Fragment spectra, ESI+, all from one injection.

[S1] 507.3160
69.034:7[C4H5O+] 74.097:31[C4H12N+] 83.050:7[C5H7O+] 109.065:10[C7H9O+] 121.027:6 121.065:7[C8H9O+] 137.060:6[C8H9O2+] 303.316:7 489.165:6 507.315:100[C24H44N4NaO6+ precursor]
Result: C24H44N4NaO6+; most likely C24H44N4O6 as [M+Na]+. No structure assigned. This ion alone may not settle the call. RT = 236 s

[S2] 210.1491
55.055:8[C4H7+ loss of C8H13NO2] 67.055:19[C5H7+ loss of C7H13NO2] 91.055:3[C7H7+ loss of C5H13NO2] 93.070:15[C7H9+ loss of C5H11NO2] 110.096:4[C7H12N+ loss of C5H8O2] 111.081:19[C7H11O+ loss of C5H9NO] 128.107:18[C7H14NO+ loss of C5H6O] 150.091:4[C9H12NO+ loss of C3H8O] 164.107:4[C10H14NO+ loss of C2H6O] 210.149:100[C12H20NO2+ precursor]
Result: Ion formula C12H20NO2+; adduct and structure open. RT = 237 s

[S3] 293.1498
124.076:64[C7H10NO+ loss of C8H11NO3] 145.101:16[C11H13+ loss of C4H8N2O4] 159.117:16[C12H15+ loss of C3H6N2O4] 173.097:19[C12H13O+ loss of C3H8N2O3] 178.087:19[C10H12NO2+ loss of C5H9NO2] 187.112:18[C13H15O+ loss of C2H6N2O3] 192.102:20[C11H14NO2+ loss of C4H7NO2] 247.145:100[C14H19N2O2+ loss of CH2O2] 248.129:29[C14H18NO3+ loss of CH3NO] 293.150:79[C15H21N2O4+ precursor]
Result: Tentative composition C15H21N2O4+. RT = 239 s.
Candidates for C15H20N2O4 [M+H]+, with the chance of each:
  Epiderstatin, CC1CC(C)C(O)=NC1=CC(=O)CC1CC(=O)N=C(O)C1 (0.37)
  none of these (0.63)

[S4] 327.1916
74.097:8[C4H12N+] 83.050:7[C5H7O+] 83.086:40[C6H11+] 89.060:19[C4H9O2+] 100.040:100[C4H6NO2+] 111.044:8[C6H7O2+] 182.118:82[C10H16NO2+ loss of C6H11NO3] 199.144:27[C10H19N2O2+ loss of C6H8O3] 281.186:34 309.181:36[C16H25N2O4+ loss of H2O]
Result: Ion formula C16H27N2O5+; adduct and structure open. RT = 242 s

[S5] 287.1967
83.086:58[C6H11+] 111.044:17[C6H7O2+ loss of C8H20N2O2] 128.107:100[C7H14NO+ loss of C7H13NO3] 145.134:17[C7H17N2O+ loss of C7H10O3] 157.101:18[C12H13+ loss of C2H14N2O4] 199.112:25 213.127:23 227.107:24 241.123:34 255.171:51[C13H23N2O3+ loss of CH4O]
Result: C14H27N2O4+; most likely C14H26N2O4 as [M+H]+. No structure assigned. RT = 243 s

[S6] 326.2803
55.055:6[C4H7+] 83.086:9[C6H11+] 100.113:100[C6H14N+] 111.044:6[C6H7O2+] 128.071:7[C6H10NO2+ loss of C12H26N2] 182.154:32[C11H20NO+ loss of C7H16N2O] 209.165:20[C12H21N2O+ loss of C6H15NO] 210.149:47[C12H20NO2+ loss of C6H16N2] 227.176:10[C12H23N2O2+ loss of C6H13N] 326.281:72[C18H36N3O2+ precursor]
Result: Ion formula C18H36N3O2+; adduct and structure open. RT = 245 s

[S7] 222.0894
69.071:30[C5H9+ loss of C4H8ClNO3] 72.045:5[C3H6NO+ loss of C6H11ClO2] 100.040:56[C4H6NO2+ loss of C5H11ClO] 101.024:4[C4H5O3+ loss of C5H12ClN] 112.040:4[C5H6NO2+ loss of C4H11ClO] 122.073:7[C5H13ClN+ loss of C4H4O3] 204.079:100[C9H15ClNO2+ loss of H2O]
Result: C9H17ClNO3+; most likely C9H16ClNO3 as [M+H]+. No structure assigned. Class: Fatty Acyls. RT = 248 s.
Candidates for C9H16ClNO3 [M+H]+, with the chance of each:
  O=C(O)CCC(=O)NCCCCCCl (in silico) (0.21)
  none of these (0.79)

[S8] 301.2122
60.045:6[C2H6NO+] 72.045:16[C3H6NO+] 83.086:9[C6H11+] 100.113:54[C6H14N+] 111.044:12[C6H7O2+ loss of C9H22N2O2] 142.123:100[C8H16NO+ loss of C7H13NO3] 159.149:26[C8H19N2O+ loss of C7H10O3] 210.149:20[C12H20NO2+ loss of C3H9NO2] 228.160:10[C12H22NO3+ loss of C3H7NO] 269.186:26[C14H25N2O3+ loss of CH4O]
Result: C15H29N2O4+; most likely C15H28N2O4 as [M+H]+. No structure assigned. Class: Fatty Acyls. RT = 252 s.
Candidates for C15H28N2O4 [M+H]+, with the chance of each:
  CC(=O)NCCCCCCNC(=O)CCCCCC(=O)O (in silico) (0.06)
  COC(=O)CCCCC(=O)NCCCCCCNC(C)=O (in silico) (0.06)
  none of these (0.88)

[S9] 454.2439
57.071:9[C4H9+] 74.097:100[C4H12N+] 100.113:6[C6H14N+] 206.118:4[C12H16NO2+] 209.165:4 217.909:6 224.128:11[C12H18NO3+] 454.247:4[C23H36NO8+ precursor]
Result: Precursor ion composition C23H36NO8+; no structure assigned. RT = 258 s

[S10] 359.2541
69.071:40[C5H9+] 86.097:80[C5H12N+] 96.081:48[C6H10N+] 114.092:100[C6H12NO+] 129.091:37[C7H13O2+] 196.133:55[C11H18NO2+ loss of C7H17NO3] 206.118:31 214.144:80[C11H20NO3+ loss of C7H15NO2] 224.128:47 256.154:38[C13H22NO4+ loss of C5H13NO]
Result: C18H35N2O5+; most likely C18H34N2O5 as [M+H]+. No structure assigned. RT = 259 s

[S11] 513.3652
74.097:25[C4H12N+] 100.113:46[C6H14N+] 114.092:33[C6H12NO+] 128.071:14[C6H10NO2+] 142.123:54[C8H16NO+] 182.154:27[C11H20NO+] 210.149:100[C12H20NO2+] 228.159:26[C12H22NO3+] 269.186:27[C14H25N2O3+] 337.212:19
Result: C26H49N4O6+; most likely C26H48N4O6 as [M+H]+. No structure assigned. Class: Fatty Acyls. RT = 266 s

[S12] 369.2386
74.097:8[C4H12N+] 100.076:7[C5H10NO+] 100.113:24[C6H14N+] 111.044:18[C6H7O2+] 128.071:18[C6H10NO2+] 140.071:9[C7H10NO2+] 182.154:53[C11H20NO+ loss of C8H13NO4] 210.149:100[C12H20NO2+ loss of C7H13NO3] 242.175:9[C13H24NO3+ loss of C6H9NO2] 337.212:7[C18H29N2O4+ loss of CH4O]
Result: Ion formula C19H33N2O5+; adduct and structure open. RT = 273 s

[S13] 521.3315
74.097:16[C4H12N+] 97.066:5[C6H9O+] 107.086:4[C8H11+] 109.065:4[C7H9O+] 119.085:5[C9H11+] 159.080:5[C9H9N3+•] 165.054:4[C7H7N3O2+•] 173.096:5[C12H13O+] 303.333:5 521.331:100[C25H46N4NaO6+ precursor]
Result: C25H46N4NaO6+; most likely C25H46N4O6 as [M+Na]+. No structure assigned. Class: Fatty Acyls. This ion alone may not settle the call. RT = 273 s

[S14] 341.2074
74.097:19[C4H12N+] 114.055:86[C5H8NO2+] 114.092:85[C6H12NO+] 115.095:19 126.055:18[C6H8NO2+] 196.134:100[C11H18NO2+ loss of C6H11NO3] 213.160:20[C11H21N2O2+ loss of C6H8O3] 295.201:58 323.197:41[C17H27N2O4+ loss of H2O] 341.210:37[C17H29N2O5+ precursor]
Result: Level 4: C17H28N2O5 | [M+H]+. RT = 281 s

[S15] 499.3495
74.097:24[C4H12N+] 96.081:26[C6H10N+] 100.113:30[C6H14N+] 114.092:56[C6H12NO+] 129.091:31[C7H13O2+] 182.154:34[C11H20NO+] 210.149:100[C12H20NO2+] 224.128:31[C12H18NO3+] 256.154:24[C13H22NO4+] 337.212:20
Result: C25H47N4O6+; most likely C25H46N4O6 as [M+H]+. No structure assigned. RT = 283 s

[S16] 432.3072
74.097:100[C4H12N+] 100.113:19[C6H14N+] 182.154:21[C11H20NO+] 210.149:71[C12H20NO2+] 216.970:14 216.997:11 228.160:13[C12H22NO3+] 242.176:13[C13H24NO3+ loss of C8H18N2O3] 337.212:17[C18H29N2O4+ loss of C3H13NO2] 369.239:11[C19H33N2O5+ loss of C2H9NO]
Result: Ion formula C21H42N3O6+; adduct and structure open. This ion alone may not settle the call. RT = 284 s

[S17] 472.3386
57.071:10[C4H9+] 74.097:100[C4H12N+] 86.097:11[C5H12N+] 89.060:10 100.112:9[C6H14N+] 182.154:7[C11H20NO+] 196.133:8[C11H18NO2+] 210.149:24[C12H20NO2+] 214.144:10[C11H20NO3+] 259.202:7[C13H27N2O3+]
Result: Ion formula C24H46N3O6+; adduct and structure open. RT = 285 s

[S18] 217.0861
143.086:10[C11H11+ loss of C2H2O3] 145.101:8[C11H13+ loss of C2O3] 147.080:8[C10H11O+ loss of C3H2O2] 161.060:13[C10H9O2+ loss of C3H4O] 161.096:25[C11H13O+ loss of C2O2] 171.081:85[C12H11O+ loss of CH2O2] 171.116:16 189.091:100[C12H13O2+ loss of CO] 199.076:16[C13H11O2+ loss of H2O] 217.084:22
Result: Ion formula C13H13O3+; adduct and structure open. RT = 290 s

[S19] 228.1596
100.113:10[C6H14N+ loss of C6H8O3] 101.116:5 126.092:5[C7H12NO+ loss of C5H10O2] 182.154:93[C11H20NO+ loss of CH2O2] 200.084:6 210.149:100[C12H20NO2+ loss of H2O] 228.157:9
Result: C12H22NO3+; most likely C12H21NO3 as [M+H]+. No structure assigned. RT = 293 s

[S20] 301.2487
69.071:11[C5H9+] 86.097:46[C5H12N+] 88.113:17[C5H14N+] 168.138:15[C10H18NO+ loss of C6H15NO2] 170.154:78[C10H20NO+ loss of C6H13NO2] 186.149:16[C10H20NO2+ loss of C6H13NO] 196.133:31 198.149:100[C11H20NO2+ loss of C5H13NO] 214.144:47[C11H20NO3+ loss of C5H13N] 301.249:16[C16H33N2O3+ precursor]
Result: C16H33N2O3+; most likely C16H32N2O3 as [M+H]+. No structure assigned. Class: Fatty Acyls. RT = 295 s.
Candidates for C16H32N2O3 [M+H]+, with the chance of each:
  CCCCCNC(=O)CCCCC(=O)NCCCCCO (in silico) (0.18)
  none of these (0.82)

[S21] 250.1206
69.071:19[C5H9+ loss of C6H12ClNO3] 105.047:8[C5H10Cl+ loss of C6H11NO3] 122.073:15[C5H13ClN+ loss of C6H8O3] 204.115:100[C10H19ClNO+ loss of CH2O2] 232.110:54[C11H19ClNO2+ loss of H2O]
Result: C11H21ClNO3+; most likely C11H20ClNO3 as [M+H]+. No structure assigned. Class: Fatty Acyls. RT = 295 s.
Candidates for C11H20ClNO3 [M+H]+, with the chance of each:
  O=C(O)CCCCC(=O)NCCCCCCl (in silico) (0.21)
  none of these (0.79)

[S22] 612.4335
74.097:45[C4H12N+] 100.113:29[C6H14N+] 111.045:16[C6H7O2+] 128.071:13[C6H10NO2+] 140.071:12[C7H10NO2+] 182.154:24[C11H20NO+] 209.165:21 210.149:100[C12H20NO2+] 219.180:19 337.210:23[C13H29N4O6+]
Result: C31H58N5O7+; most likely C31H57N5O7 as [M+H]+. No structure assigned. Class: Fatty Acyls. RT = 300 s

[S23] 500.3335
74.097:34[C4H12N+] 100.113:24[C6H14N+] 114.092:100[C6H12NO+] 128.071:10[C6H10NO2+] 182.154:22[C11H20NO+] 210.149:79[C12H20NO2+] 228.160:10[C12H22NO3+] 242.176:14[C13H24NO3+] 259.202:11[C13H27N2O3+] 337.212:13
Result: C25H46N3O7+; most likely C25H45N3O7 as [M+H]+. No structure assigned. Class: Fatty Acyls. RT = 309 s

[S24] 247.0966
121.029:35[C7H5O2+ loss of C7H10O2] 135.081:32[C9H11O+ loss of C5H4O3] 153.055:18[C8H9O3+ loss of C6H6O] 159.081:75[C11H11O+ loss of C3H4O3] 187.075:93[C12H11O2+ loss of C2H4O2] 188.083:75[C12H12O2+•] 215.070:55[C13H11O3+ loss of CH4O] 219.102:22[C13H15O3+ loss of CO] 233.081:28[C13H13O4+ loss of CH2] 247.096:100[C14H15O4+ precursor]
Result: Ion formula C14H15O4+; adduct and structure open. May be an in-source fragment. RT = 325 s

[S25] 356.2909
74.097:17[C4H12N+] 88.113:14[C5H14N+] 100.113:34[C6H14N+] 142.123:73[C8H16NO+] 159.149:15[C8H19N2O+ loss of C11H19NO2] 170.154:73[C10H20NO+ loss of C9H18N2O2] 198.149:100[C11H20NO2+ loss of C8H18N2O] 210.149:18[C12H20NO2+ loss of C7H18N2O] 269.186:25[C14H25N2O3+ loss of C5H13N] 356.294:17[C19H38N3O3+ precursor]
Result: C19H38N3O3+; most likely C19H37N3O3 as [M+H]+. No structure assigned. RT = 327 s

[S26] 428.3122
57.071:10[C4H9+] 74.097:100[C4H12N+] 100.112:5[C6H14N+] 114.055:12[C5H8NO2+] 170.154:26[C10H20NO+] 196.133:28[C11H18NO2+] 198.149:42[C11H20NO2+] 210.148:7 323.197:11 410.299:5
Result: C22H42N3O5+; most likely C22H41N3O5 as [M+H]+. No structure assigned. Class: Fatty Acyls. RT = 333 s

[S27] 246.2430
57.071:4[C4H9+ loss of C10H23NO2] 70.066:6 71.086:2[C5H11+ loss of C9H21NO2] 85.102:1[C6H13+ loss of C8H19NO2] 88.076:13 102.092:3 106.087:10 202.217:1[C12H28NO+ loss of C2H4O] 228.232:9[C14H30NO+ loss of H2O] 246.243:100[C14H32NO2+ precursor]
Result: Ion formula C14H32NO2+; adduct and structure open. RT = 336 s

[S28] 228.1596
69.071:17[C5H9+ loss of C7H13NO3] 70.066:13[C4H8N+ loss of C8H14O3] 86.097:29[C5H12N+ loss of C7H10O3] 100.113:10[C6H14N+ loss of C6H8O3] 101.116:8 111.044:27[C6H7O2+ loss of C6H15NO] 112.076:10[C6H10NO+ loss of C6H12O2] 140.071:8[C7H10NO2+ loss of C5H12O] 168.138:100[C10H18NO+ loss of C2H4O2] 196.133:70[C11H18NO2+ loss of CH4O]
Result: Ion formula C12H22NO3+; adduct and structure open. Class: Fatty Acyls. RT = 337 s

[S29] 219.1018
107.050:52[C7H7O+ loss of C6H8O2] 131.049:18[C9H7O+ loss of C4H8O2] 133.065:27[C9H9O+ loss of C4H6O2] 145.101:25[C11H13+ loss of C2H2O3] 149.060:15[C9H9O2+ loss of C4H6O] 159.081:20[C11H11O+ loss of C2H4O2] 173.096:100[C12H13O+ loss of CH2O2] 177.055:15[C10H9O3+ loss of C3H6] 201.091:46[C13H13O2+ loss of H2O] 219.100:19[C13H15O3+ precursor]
Result: Ion formula C13H15O3+; adduct and structure open. RT = 338 s

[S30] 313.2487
81.071:12[C6H9+] 85.065:5[C5H9O+] 88.113:10[C5H14N+] 98.097:16[C6H12N+] 99.081:8[C6H11O+] 116.107:12[C6H14NO+ loss of C11H19NO2] 170.154:46[C10H20NO+ loss of C7H13NO2] 198.149:100[C11H20NO2+ loss of C6H13NO] 226.144:32[C12H20NO3+ loss of C5H13N]
Result: C17H33N2O3+; most likely C17H32N2O3 as [M+H]+. No structure assigned. RT = 344 s.
Candidates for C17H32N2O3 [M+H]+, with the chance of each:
  CCCCCNC(=O)CCCCC(=O)NCCCCCC=O (in silico) (0.11)
  none of these (0.89)

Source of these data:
Source given for the study: environmental samples
Instrument: Q Exactive HF
Preparation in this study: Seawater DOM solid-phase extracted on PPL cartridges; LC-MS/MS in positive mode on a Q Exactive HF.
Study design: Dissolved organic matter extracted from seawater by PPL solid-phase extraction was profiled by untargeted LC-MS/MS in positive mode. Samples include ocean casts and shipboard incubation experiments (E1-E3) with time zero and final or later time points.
Material: seawater dissolved organic matter
Method: LC-MS/MS positive mode, Q Exactive HF
Setting: incubation experiment E3
Extract: PPL solid-phase extraction
Title: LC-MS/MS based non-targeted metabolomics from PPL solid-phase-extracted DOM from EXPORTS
